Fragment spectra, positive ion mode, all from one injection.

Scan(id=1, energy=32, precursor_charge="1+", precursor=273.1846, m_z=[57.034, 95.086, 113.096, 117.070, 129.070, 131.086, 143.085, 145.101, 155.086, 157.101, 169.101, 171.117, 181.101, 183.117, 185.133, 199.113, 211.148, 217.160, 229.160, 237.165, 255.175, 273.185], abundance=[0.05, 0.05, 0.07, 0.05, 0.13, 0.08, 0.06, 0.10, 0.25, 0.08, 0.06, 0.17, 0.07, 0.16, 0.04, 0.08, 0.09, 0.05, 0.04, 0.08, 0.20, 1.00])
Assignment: Composition C18H25O2+; not identified further. (p = 1.00). tR 10.1 min.
Peak formulas, by exact mass: 57.034 C3H5O+; 95.086 C7H11+; 113.096 C7H13O+; 117.070 C9H9+; 129.070 C10H9+; 131.086 C10H11+; 143.085 C11H11+; 145.101 C11H13+; 155.086 C12H11+; 157.101 C12H13+; 169.101 C13H13+; 171.117 C13H15+; 183.117 C14H15+; 185.133 C14H17+; 199.113 C14H15O+; 211.148 C16H19+; 217.160 C15H21O+; 237.165 C18H21+; 255.175 C18H23O+; 273.185 precursor

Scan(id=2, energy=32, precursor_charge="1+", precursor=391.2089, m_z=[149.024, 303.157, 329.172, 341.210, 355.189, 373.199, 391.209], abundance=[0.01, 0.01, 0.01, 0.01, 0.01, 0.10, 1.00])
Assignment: Ion C20H32NaO6+, likely [M+Na]+ of C20H32O6; structure open. (p = 0.99). tR 10.1 min.
Peak formulas, by exact mass: 149.024 C8H5O3+; 303.157 C16H24NaO4+; 329.172 C18H26NaO4+; 373.199 C20H30NaO5+; 391.209 precursor

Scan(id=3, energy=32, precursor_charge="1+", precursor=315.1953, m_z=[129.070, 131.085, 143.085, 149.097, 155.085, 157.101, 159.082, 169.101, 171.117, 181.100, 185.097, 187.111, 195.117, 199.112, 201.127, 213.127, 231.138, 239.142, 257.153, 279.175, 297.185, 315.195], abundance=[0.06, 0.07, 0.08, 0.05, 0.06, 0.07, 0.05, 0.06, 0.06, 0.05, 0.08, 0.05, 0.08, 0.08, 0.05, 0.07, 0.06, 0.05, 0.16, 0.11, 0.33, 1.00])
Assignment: Composition C20H27O3+; not identified further. (p = 1.00). tR 10.1 min.
Peak formulas, by exact mass: 129.070 C10H9+; 131.085 C10H11+; 143.085 C11H11+; 149.097 C10H13O+; 155.085 C12H11+; 157.101 C12H13+; 169.101 C13H13+; 171.117 C13H15+; 185.097 C13H13O+; 187.111 C13H15O+; 195.117 C15H15+; 199.112 C14H15O+; 201.127 C14H17O+; 213.127 C15H17O+; 231.138 C15H19O2+; 279.175 C20H23O+; 297.185 C20H25O2+; 315.195 precursor

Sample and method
Organism or sample type: Homo sapiens
Mass spectrometer: Thermo Q Exactive HF-X Orbitrap
Run details: clinical group: low semen quality; birth outcome: Not-live birth; material: seminal plasma; chromatography: Reversed phase; Acquity UPLC HSS T3 C18 (100 x 2.1mm, 1.8um); seminal quality: LSQ
Project: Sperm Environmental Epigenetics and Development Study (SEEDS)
